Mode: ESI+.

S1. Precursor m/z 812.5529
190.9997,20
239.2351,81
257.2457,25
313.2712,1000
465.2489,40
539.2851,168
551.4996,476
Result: sulfoquinovosyldiacylglycerol; SQDG 16:0_16:0; C41H78O12S; [M+NH4]+. Branching and the place of the chain on the backbone are not determined. tR 9.8 min.
Fragment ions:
  239.2351 C16H31O+
  313.2712 C19H37O3+
  465.2489 C22H41O8S+
  539.2851 C25H47O10S+
  551.4996 C35H67O4+

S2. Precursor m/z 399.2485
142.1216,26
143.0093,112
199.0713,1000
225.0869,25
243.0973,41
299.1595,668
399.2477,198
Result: Putatively Tri(butoxyethyl)phosphate (C18H39O7P, [M+H]+): O(CCOCCCC)P(=O)(OCCOCCCC)OCCOCCCC Ambiguous: CCCCOC(C)OP(=O)(OC(C)OCCCC)OC(C)OCCCC fits too. tR 9.6 min.
Fragment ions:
  143.0093 C2H8O5P+
  199.0713 C6H16O5P+
  225.0869 C8H18O5P+
  243.0973 C8H20O6P+
  299.1595 C12H28O6P+
  399.2477 precursor

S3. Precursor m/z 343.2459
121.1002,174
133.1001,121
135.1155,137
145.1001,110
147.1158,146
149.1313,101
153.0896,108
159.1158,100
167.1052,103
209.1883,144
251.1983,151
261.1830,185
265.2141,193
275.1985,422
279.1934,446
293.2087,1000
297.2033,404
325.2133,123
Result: Ion formula C19H35O5+; adduct and structure open. tR 9.9 min.
Fragment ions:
  121.1002 C9H13+
  133.1001 C10H13+
  135.1155 C10H15+
  145.1001 C11H13+
  147.1158 C11H15+
  149.1313 C11H17+
  153.0896 C9H13O2+
  159.1158 C12H15+
  167.1052 C10H15O2+
  209.1883 C14H25O+
  251.1983 C16H27O2+ loss of C3H8O3
  261.1830 C17H25O2+ loss of C2H10O3
  265.2141 C17H29O2+ loss of C2H6O3
  275.1985 C18H27O2+ loss of CH8O3
  279.1934 C17H27O3+ loss of C2H8O2
  293.2087 C18H29O3+ loss of CH6O2
  297.2033 C17H29O4+ loss of C2H6O

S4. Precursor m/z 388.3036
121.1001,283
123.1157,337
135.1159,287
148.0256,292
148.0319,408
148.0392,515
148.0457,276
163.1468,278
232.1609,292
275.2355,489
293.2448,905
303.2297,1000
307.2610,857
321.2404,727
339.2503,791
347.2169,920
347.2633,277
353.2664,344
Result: Ion formula C21H42NO5+; adduct and structure open. tR 9.8 min.
Fragment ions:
  121.1001 C9H13+
  123.1157 C9H15+
  135.1159 C10H15+
  163.1468 C12H19+
  275.2355 C19H31O+
  293.2448 C19H33O2+ loss of C2H9NO3
  303.2297 C20H31O2+ loss of CH11NO3
  307.2610 C20H35O2+ loss of CH7NO3
  321.2404 C20H33O3+ loss of CH9NO2
  339.2503 C20H35O4+ loss of CH7NO
  353.2664 C21H37O4+ loss of H2O + NH3

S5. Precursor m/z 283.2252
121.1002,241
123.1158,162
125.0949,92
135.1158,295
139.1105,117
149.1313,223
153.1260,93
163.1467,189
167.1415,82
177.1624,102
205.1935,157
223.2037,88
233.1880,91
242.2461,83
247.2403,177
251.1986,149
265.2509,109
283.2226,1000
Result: Not annotated. tR 10.0 min.

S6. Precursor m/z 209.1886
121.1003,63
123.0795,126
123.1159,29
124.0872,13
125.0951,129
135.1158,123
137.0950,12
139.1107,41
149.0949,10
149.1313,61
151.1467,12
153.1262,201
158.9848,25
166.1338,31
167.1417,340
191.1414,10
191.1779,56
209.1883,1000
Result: Ion formula C14H25O+; adduct and structure open. tR 9.7 min.
Fragment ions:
  121.1003 C9H13+ loss of C5H12O
  123.0795 C8H11O+ loss of C6H14
  123.1159 C9H15+ loss of C5H10O
  125.0951 C8H13O+ loss of C6H12
  135.1158 C10H15+ loss of C4H10O
  139.1107 C9H15O+ loss of C5H10
  149.1313 C11H17+ loss of C3H8O
  153.1262 C10H17O+ loss of C4H8
  167.1417 C11H19O+ loss of C3H6
  191.1779 C14H23+ loss of H2O
  209.1883 precursor

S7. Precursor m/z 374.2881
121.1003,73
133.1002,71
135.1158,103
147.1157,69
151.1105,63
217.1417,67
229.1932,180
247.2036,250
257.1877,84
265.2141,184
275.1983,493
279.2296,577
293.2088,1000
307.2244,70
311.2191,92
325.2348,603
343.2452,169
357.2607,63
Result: Ion formula C20H40NO5+; adduct and structure open. tR 9.9 min.
Fragment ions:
  121.1003 C9H13+
  133.1002 C10H13+
  135.1158 C10H15+
  147.1157 C11H15+
  151.1105 C10H15O+
  217.1417 C11H21O4+
  229.1932 C17H25+
  247.2036 C17H27O+
  257.1877 C18H25O+
  265.2141 C17H29O2+
  275.1983 C18H27O2+ loss of C2H13NO3
  279.2296 C18H31O2+ loss of C2H9NO3
  293.2088 C18H29O3+ loss of C2H11NO2
  307.2244 C19H31O3+ loss of CH9NO2
  311.2191 C18H31O4+ loss of C2H9NO
  325.2348 C19H33O4+ loss of CH7NO
  343.2452 C19H35O5+ loss of CH5N
  357.2607 C20H37O5+ loss of NH3

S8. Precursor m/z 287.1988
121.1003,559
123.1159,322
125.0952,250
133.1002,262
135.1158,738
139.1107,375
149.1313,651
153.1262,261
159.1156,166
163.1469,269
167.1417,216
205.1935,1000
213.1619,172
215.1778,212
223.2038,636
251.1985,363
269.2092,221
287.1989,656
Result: Ion formula C19H27O2+; adduct and structure open. tR 10.0 min.
Fragment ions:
  121.1003 C9H13+
  123.1159 C9H15+
  125.0952 C8H13O+
  133.1002 C10H13+
  135.1158 C10H15+
  139.1107 C9H15O+
  149.1313 C11H17+
  153.1262 C10H17O+
  159.1156 C12H15+
  163.1469 C12H19+
  167.1417 C11H19O+
  205.1935 C15H25+ loss of C4H2O2
  213.1619 C16H21+ loss of C3H6O2
  215.1778 C16H23+ loss of C3H4O2
  287.1989 precursor

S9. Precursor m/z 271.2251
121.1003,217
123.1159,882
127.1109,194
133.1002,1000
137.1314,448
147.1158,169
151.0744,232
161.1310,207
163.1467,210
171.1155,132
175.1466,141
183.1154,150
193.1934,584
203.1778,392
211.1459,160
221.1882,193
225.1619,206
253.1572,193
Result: C16H31O3+; most likely C16H30O3 as [M+H]+. No structure assigned. tR 9.8 min.
Fragment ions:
  121.1003 C9H13+
  123.1159 C9H15+
  127.1109 C8H15O+
  133.1002 C10H13+
  137.1314 C10H17+
  147.1158 C11H15+
  175.1466 C13H19+ loss of C3H12O3
  193.1934 C14H25+ loss of C2H6O3
  203.1778 C15H23+ loss of CH8O3
  221.1882 C15H25O+ loss of CH6O2

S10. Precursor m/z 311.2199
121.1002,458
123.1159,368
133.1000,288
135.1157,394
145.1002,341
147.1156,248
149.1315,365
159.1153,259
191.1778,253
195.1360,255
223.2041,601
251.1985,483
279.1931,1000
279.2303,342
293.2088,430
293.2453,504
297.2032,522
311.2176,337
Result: Ion formula C18H31O4+; adduct and structure open. tR 10.1 min.
Fragment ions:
  121.1002 C9H13+
  123.1159 C9H15+
  133.1000 C10H13+
  135.1157 C10H15+
  145.1002 C11H13+
  147.1156 C11H15+
  149.1315 C11H17+
  159.1153 C12H15+
  191.1778 C14H23+
  195.1360 C12H19O2+
  223.2041 C15H27O+ loss of C3H4O3
  251.1985 C16H27O2+ loss of C2H4O2
  279.1931 C17H27O3+ loss of CH4O
  293.2088 C18H29O3+ loss of H2O
  297.2032 C17H29O4+ loss of CH2
  311.2176 precursor

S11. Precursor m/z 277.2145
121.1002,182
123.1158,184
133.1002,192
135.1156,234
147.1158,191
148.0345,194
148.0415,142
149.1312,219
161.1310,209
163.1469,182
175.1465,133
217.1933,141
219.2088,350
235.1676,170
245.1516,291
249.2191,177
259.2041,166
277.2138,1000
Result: Ion formula C18H29O2+; adduct and structure open. tR 10.1 min.
Fragment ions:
  121.1002 C9H13+
  123.1158 C9H15+
  133.1002 C10H13+
  135.1156 C10H15+
  147.1158 C11H15+
  149.1312 C11H17+
  161.1310 C12H17+
  163.1469 C12H19+
  175.1465 C13H19+
  217.1933 C16H25+ loss of C2H4O2
  219.2088 C16H27+ loss of C2H2O2
  235.1676 C15H23O2+ loss of C3H6
  249.2191 C17H29O+ loss of CO
  259.2041 C18H27O+ loss of H2O
  277.2138 precursor

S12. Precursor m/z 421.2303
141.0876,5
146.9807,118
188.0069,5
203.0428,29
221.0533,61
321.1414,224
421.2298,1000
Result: C18H39NaO7P+; most likely C18H39O7P as [M+Na]+. No structure assigned. tR 9.6 min.
Ranked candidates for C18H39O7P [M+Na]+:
  Tri(butoxyethyl)phosphate, CCCCOCCOP(=O)(OCCOCCCC)OCCOCCCC, p=0.17
  none of these, p=0.83
Fragment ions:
  146.9807 C2H5NaO4P+
  203.0428 C6H13NaO4P+
  221.0533 C6H15NaO5P+
  321.1414 C12H27NaO6P+
  421.2298 precursor

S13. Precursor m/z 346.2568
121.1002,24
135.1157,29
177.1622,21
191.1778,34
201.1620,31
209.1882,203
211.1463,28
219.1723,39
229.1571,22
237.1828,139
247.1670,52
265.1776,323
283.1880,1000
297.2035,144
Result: C18H36NO5+; most likely C18H32O5 as [M+NH4]+. No structure assigned. tR 9.8 min.
Fragment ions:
  209.1882 C14H25O+
  237.1828 C15H25O2+
  247.1670 C16H23O2+ loss of C2H13NO3
  265.1776 C16H25O3+ loss of C2H11NO2
  283.1880 C16H27O4+ loss of C2H9NO
  297.2035 C17H29O4+ loss of CH7NO

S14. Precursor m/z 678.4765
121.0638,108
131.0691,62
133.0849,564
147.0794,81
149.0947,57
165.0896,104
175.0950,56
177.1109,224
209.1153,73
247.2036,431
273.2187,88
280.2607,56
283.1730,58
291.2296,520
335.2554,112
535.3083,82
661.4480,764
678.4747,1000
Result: C35H68NO11+; most likely C35H64O11 as [M+NH4]+. No structure assigned. tR 10.1 min.
Ranked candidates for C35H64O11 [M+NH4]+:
  CCCCCCCCCc1ccc(OCCOCCOCCOCCOCCOCCOCCOCCOCCOCCO)cc1, p=0.27
  CCCCCCC(C)(C)c1ccc(OCCOCCOCCOCCOCCOCCOCCOCCOCCOCCO)cc1, p=0.16
  CC(C)CC(C)CC(C)c1ccc(OCCOCCOCCOCCOCCOCCOCCOCCOCCOCCO)cc1, p=0.04
  none of these, p=0.53
Fragment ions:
  121.0638 C8H9O+
  131.0691 C6H11O3+
  133.0849 C6H13O3+
  147.0794 C10H11O+
  149.0947 C10H13O+
  165.0896 C10H13O2+
  175.0950 C8H15O4+
  177.1109 C8H17O4+
  209.1153 C12H17O3+
  247.2036 C17H27O+
  273.2187 C19H29O+
  280.2607 C18H34NO+
  283.1730 C12H27O7+
  291.2296 C19H31O2+
  335.2554 C21H35O3+
  535.3083 C26H47O11+
  661.4480 C35H65O11+ loss of NH3
  678.4747 precursor

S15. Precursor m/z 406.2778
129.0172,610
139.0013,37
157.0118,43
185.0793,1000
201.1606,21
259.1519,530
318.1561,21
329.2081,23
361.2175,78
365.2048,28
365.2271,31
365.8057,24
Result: C20H40NO7+; most likely C20H36O7 as [M+NH4]+. No structure assigned. Class: Carboxylic acids and derivatives. tR 9.8 min.
Ranked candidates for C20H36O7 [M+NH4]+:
  CCCCCCOC(=O)C(O)(CC(=O)OCCCC)CC(=O)OCCCC, p=0.28
  CCCCCCOC(=O)CC(O)(CC(=O)OCCCC)C(=O)OCCCC (in silico), p=0.15
  tributyl 2-ethoxypropane-1,2,3-tricarboxylate, CCCCOC(=O)CC(CC(=O)OCCCC)(OCC)C(=O)OCCCC, p=0.04
  none of these, p=0.53
Fragment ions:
  129.0172 C5H5O4+
  157.0118 C6H5O5+
  185.0793 C9H13O4+
  259.1519 C13H23O5+

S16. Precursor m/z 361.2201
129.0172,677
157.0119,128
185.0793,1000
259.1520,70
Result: C18H32O7, seen as [M+H]+. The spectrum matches Tributyl citrate, CCCCOC(=O)CC(O)(CC(=O)OCCCC)C(=O)OCCCC (MSI level 2). tR 9.8 min.
Fragment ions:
  129.0172 C5H5O4+
  157.0119 C6H5O5+
  185.0793 C9H13O4+
  259.1520 C13H23O5+

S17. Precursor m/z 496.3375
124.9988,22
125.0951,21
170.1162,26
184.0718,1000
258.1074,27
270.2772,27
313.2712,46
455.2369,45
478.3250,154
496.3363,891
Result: Ion formula C24H51NO7P+; adduct and structure open. tR 9.7 min.
Fragment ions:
  184.0718 C5H15NO4P+
  313.2712 C19H37O3+
  478.3250 C24H49NO6P+ loss of H2O
  496.3363 precursor

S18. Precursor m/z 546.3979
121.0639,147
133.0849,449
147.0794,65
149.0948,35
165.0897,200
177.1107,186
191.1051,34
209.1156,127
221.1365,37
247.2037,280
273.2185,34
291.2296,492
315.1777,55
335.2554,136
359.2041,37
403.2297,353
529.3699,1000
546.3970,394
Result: C29H56NO8+; most likely C29H52O8 as [M+NH4]+. No structure assigned. Class: Benzene and substituted derivatives. tR 10.1 min.
Ranked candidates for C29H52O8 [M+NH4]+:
  CCCCCCC(C)(C)c1ccc(OCCOCCOCCOCCOCCOCCOCCO)cc1, p=0.31
  CCCCCCCCCc1ccc(OCCOCCOCCOCCOCCOCCOCCO)cc1, p=0.15
  CCC(C)CCC(CC)c1ccc(OCCOCCOCCOCCOCCOCCOCCO)cc1, p=0.05
  CC(C)CCCCCCc1ccc(OCCOCCOCCOCCOCCOCCOCCO)cc1, p=0.04
  none of these, p=0.45
Fragment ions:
  121.0639 C8H9O+
  147.0794 C10H11O+
  165.0897 C10H13O2+
  209.1156 C12H17O3+
  247.2037 C17H27O+
  291.2296 C19H31O2+
  315.1777 C16H27O6+
  403.2297 C20H35O8+
  529.3699 C29H53O8+ loss of NH3
  546.3970 precursor

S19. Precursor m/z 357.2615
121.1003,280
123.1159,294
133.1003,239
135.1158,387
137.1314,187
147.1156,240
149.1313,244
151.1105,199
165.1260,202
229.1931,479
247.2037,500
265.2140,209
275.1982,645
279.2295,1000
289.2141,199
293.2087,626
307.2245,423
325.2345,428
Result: C20H37O5+; most likely C20H36O5 as [M+H]+. No structure assigned. tR 10.0 min.
Fragment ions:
  121.1003 C9H13+
  123.1159 C9H15+
  133.1003 C10H13+
  135.1158 C10H15+
  137.1314 C10H17+
  147.1156 C11H15+
  149.1313 C11H17+
  151.1105 C10H15O+
  165.1260 C11H17O+
  229.1931 C17H25+
  247.2037 C17H27O+
  265.2140 C17H29O2+ loss of C3H8O3
  275.1982 C18H27O2+ loss of C2H10O3
  279.2295 C18H31O2+ loss of C2H6O3
  289.2141 C19H29O2+ loss of CH8O3
  293.2087 C18H29O3+ loss of C2H8O2
  307.2245 C19H31O3+ loss of CH6O2
  325.2345 C19H33O4+ loss of CH4O

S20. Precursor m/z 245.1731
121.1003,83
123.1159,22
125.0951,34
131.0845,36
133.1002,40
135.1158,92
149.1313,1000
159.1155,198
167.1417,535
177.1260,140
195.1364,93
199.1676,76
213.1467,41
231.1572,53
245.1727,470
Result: Ion formula C13H25O4+; adduct and structure open. tR 9.6 min.
Fragment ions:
  121.1003 C9H13+
  135.1158 C10H15+
  149.1313 C11H17+ loss of C2H8O4
  159.1155 C12H15+ loss of CH10O4
  167.1417 C11H19O+ loss of C2H6O3
  177.1260 C12H17O+ loss of CH8O3
  195.1364 C12H19O2+ loss of CH6O2
  199.1676 C12H23O2+ loss of CH2O2
  213.1467 C12H21O3+ loss of CH4O
  231.1572 C12H23O4+ loss of CH2
  245.1727 precursor

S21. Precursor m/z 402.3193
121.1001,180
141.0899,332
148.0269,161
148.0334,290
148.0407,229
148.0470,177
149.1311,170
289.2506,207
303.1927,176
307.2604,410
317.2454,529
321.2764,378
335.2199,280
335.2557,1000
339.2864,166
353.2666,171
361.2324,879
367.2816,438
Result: C22H44NO5+; most likely C22H40O5 as [M+NH4]+. No structure assigned. tR 9.9 min.
Fragment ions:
  121.1001 C9H13+
  141.0899 C8H13O2+
  149.1311 C11H17+
  289.2506 C20H33O+
  307.2604 C20H35O2+ loss of C2H9NO3
  317.2454 C21H33O2+ loss of CH11NO3
  321.2764 C21H37O2+ loss of CH7NO3
  335.2557 C21H35O3+ loss of CH9NO2
  339.2864 C21H39O3+ loss of CH5NO2
  353.2666 C21H37O4+ loss of CH7NO
  367.2816 C22H39O4+ loss of H2O + NH3

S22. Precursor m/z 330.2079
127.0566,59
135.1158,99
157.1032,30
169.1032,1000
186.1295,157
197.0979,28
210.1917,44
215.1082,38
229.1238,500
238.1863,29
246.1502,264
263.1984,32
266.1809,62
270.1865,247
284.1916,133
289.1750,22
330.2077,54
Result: C17H32NO3S+; most likely C17H31NO3S as [M+H]+. No structure assigned. Class: Carboxylic acids and derivatives. tR 9.7 min.
Fragment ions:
  127.0566 C7H11S+
  135.1158 C10H15+
  169.1032 C10H17S+
  186.1295 C10H20NS+
  229.1238 C12H21O2S+
  246.1502 C12H24NO2S+ loss of C5H8O
  270.1865 C15H28NOS+ loss of C2H4O2
  330.2077 precursor

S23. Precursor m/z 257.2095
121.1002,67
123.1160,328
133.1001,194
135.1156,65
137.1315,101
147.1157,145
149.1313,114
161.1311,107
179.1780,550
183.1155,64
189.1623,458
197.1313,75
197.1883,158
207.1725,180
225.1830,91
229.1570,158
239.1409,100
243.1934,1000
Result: C15H29O3+; most likely C15H28O3 as [M+H]+. No structure assigned. tR 9.7 min.
Fragment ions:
  121.1002 C9H13+
  123.1160 C9H15+
  133.1001 C10H13+
  135.1156 C10H15+
  137.1315 C10H17+
  161.1311 C12H17+ loss of C3H12O3
  179.1780 C13H23+ loss of C2H6O3
  189.1623 C14H21+ loss of CH8O3
  197.1883 C13H25O+ loss of C2H4O2
  207.1725 C14H23O+ loss of CH6O2
  225.1830 C14H25O2+ loss of CH4O
  243.1934 C14H27O3+ loss of CH2

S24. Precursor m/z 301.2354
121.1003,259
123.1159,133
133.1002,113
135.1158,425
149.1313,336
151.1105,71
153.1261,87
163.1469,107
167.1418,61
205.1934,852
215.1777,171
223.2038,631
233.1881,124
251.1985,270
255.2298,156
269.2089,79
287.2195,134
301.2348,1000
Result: C17H33O4+; most likely C17H32O4 as [M+H]+. No structure assigned. tR 10.0 min.
Ranked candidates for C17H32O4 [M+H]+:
  16-methoxy-16-oxohexadecanoic acid, COC(=O)CCCCCCCCCCCCCCC(=O)O, p=0.09
  Heptadecanedioic acid, O=C(O)CCCCCCCCCCCCCCCC(=O)O, p=0.05
  none of these, p=0.86
Fragment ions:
  121.1003 C9H13+
  123.1159 C9H15+
  133.1002 C10H13+
  135.1158 C10H15+
  149.1313 C11H17+
  151.1105 C10H15O+
  153.1261 C10H17O+
  163.1469 C12H19+
  167.1418 C11H19O+
  205.1934 C15H25+ loss of C2H8O4
  215.1777 C16H23+ loss of CH10O4
  223.2038 C15H27O+ loss of C2H6O3
  233.1881 C16H25O+ loss of CH8O3
  251.1985 C16H27O2+ loss of CH6O2
  255.2298 C16H31O2+ loss of CH2O2
  269.2089 C16H29O3+ loss of CH4O
  287.2195 C16H31O4+ loss of CH2
  301.2348 precursor

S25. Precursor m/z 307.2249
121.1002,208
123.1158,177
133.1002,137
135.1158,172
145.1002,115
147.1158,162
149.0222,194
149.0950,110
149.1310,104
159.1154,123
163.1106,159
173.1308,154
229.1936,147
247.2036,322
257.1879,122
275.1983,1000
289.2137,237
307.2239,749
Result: Ion formula C19H31O3+; adduct and structure open. tR 10.0 min.
Fragment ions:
  121.1002 C9H13+
  123.1158 C9H15+
  133.1002 C10H13+
  135.1158 C10H15+
  145.1002 C11H13+
  147.1158 C11H15+
  149.0950 C10H13O+
  149.1310 C11H17+
  159.1154 C12H15+
  163.1106 C11H15O+
  173.1308 C13H17+
  229.1936 C17H25+ loss of C2H6O3
  247.2036 C17H27O+ loss of C2H4O2
  257.1879 C18H25O+ loss of CH6O2
  275.1983 C18H27O2+ loss of CH4O
  289.2137 C19H29O2+ loss of H2O
  307.2239 precursor

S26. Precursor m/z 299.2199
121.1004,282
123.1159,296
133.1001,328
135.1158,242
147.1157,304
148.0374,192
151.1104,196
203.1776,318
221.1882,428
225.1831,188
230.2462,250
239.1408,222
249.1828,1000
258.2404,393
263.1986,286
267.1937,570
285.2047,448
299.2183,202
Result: Ion formula C17H31O4+; adduct and structure open. tR 9.7 min.
Fragment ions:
  121.1004 C9H13+
  123.1159 C9H15+
  133.1001 C10H13+
  135.1158 C10H15+
  147.1157 C11H15+
  151.1104 C10H15O+
  203.1776 C15H23+ loss of C2H8O4
  221.1882 C15H25O+ loss of C2H6O3
  225.1831 C14H25O2+ loss of C3H6O2
  249.1828 C16H25O2+ loss of CH6O2
  263.1986 C17H27O2+ loss of 2 H2O
  267.1937 C16H27O3+ loss of CH4O
  285.2047 C16H29O4+ loss of CH2
  299.2183 precursor

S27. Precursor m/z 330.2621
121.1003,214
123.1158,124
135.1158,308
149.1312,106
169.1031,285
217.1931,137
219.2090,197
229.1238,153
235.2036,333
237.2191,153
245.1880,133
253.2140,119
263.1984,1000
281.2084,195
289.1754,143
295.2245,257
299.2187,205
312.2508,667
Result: Ion formula C18H36NO4+; adduct and structure open. tR 9.9 min.
Fragment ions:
  121.1003 C9H13+
  123.1158 C9H15+
  135.1158 C10H15+
  149.1312 C11H17+
  217.1931 C16H25+
  219.2090 C16H27+
  235.2036 C16H27O+ loss of C2H9NO3
  237.2191 C16H29O+ loss of C2H7NO3
  245.1880 C17H25O+ loss of CH11NO3
  253.2140 C16H29O2+ loss of C2H7NO2
  263.1984 C17H27O2+ loss of CH9NO2
  281.2084 C17H29O3+ loss of CH7NO
  295.2245 C18H31O3+ loss of H2O + NH3
  299.2187 C17H31O4+ loss of CH5N
  312.2508 C18H34NO3+ loss of H2O

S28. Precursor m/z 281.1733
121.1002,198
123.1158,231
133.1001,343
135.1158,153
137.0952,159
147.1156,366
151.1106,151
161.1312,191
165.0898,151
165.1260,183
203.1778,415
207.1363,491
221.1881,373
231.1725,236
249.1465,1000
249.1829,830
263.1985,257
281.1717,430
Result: C16H25O4+; most likely C16H24O4 as [M+H]+. No structure assigned. tR 9.7 min.
Fragment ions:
  121.1002 C9H13+
  123.1158 C9H15+
  133.1001 C10H13+
  135.1158 C10H15+
  137.0952 C9H13O+
  147.1156 C11H15+
  151.1106 C10H15O+
  161.1312 C12H17+
  165.0898 C10H13O2+
  165.1260 C11H17O+
  203.1778 C15H23+ loss of CH2O4
  207.1363 C13H19O2+ loss of C3H6O2
  249.1465 C15H21O3+ loss of CH4O
  281.1717 precursor

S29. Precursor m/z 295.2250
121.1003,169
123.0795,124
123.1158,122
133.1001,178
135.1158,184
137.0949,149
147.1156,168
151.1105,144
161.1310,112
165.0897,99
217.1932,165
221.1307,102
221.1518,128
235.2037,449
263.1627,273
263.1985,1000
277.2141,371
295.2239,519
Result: Ion formula C18H31O3+; adduct and structure open. tR 9.9 min.
Fragment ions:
  121.1003 C9H13+
  123.0795 C8H11O+
  123.1158 C9H15+
  133.1001 C10H13+
  135.1158 C10H15+
  137.0949 C9H13O+
  147.1156 C11H15+
  151.1105 C10H15O+
  161.1310 C12H17+
  165.0897 C10H13O2+
  217.1932 C16H25+ loss of C2H6O3
  221.1518 C14H21O2+ loss of C4H10O
  235.2037 C16H27O+ loss of C2H4O2
  263.1985 C17H27O2+ loss of CH4O
  277.2141 C18H29O2+ loss of H2O
  295.2239 precursor

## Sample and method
Listed for the study as a whole: Synechococcus, environmental samples
Acquired on: Orbitrap Fusion
Preparation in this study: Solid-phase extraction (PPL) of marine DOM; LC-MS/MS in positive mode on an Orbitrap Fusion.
Sample metadata: method: positive mode MS2, Orbitrap Fusion; material: marine DOM (PPL extract)
Title: DOM Interlab-LCMS 2021 - lab20
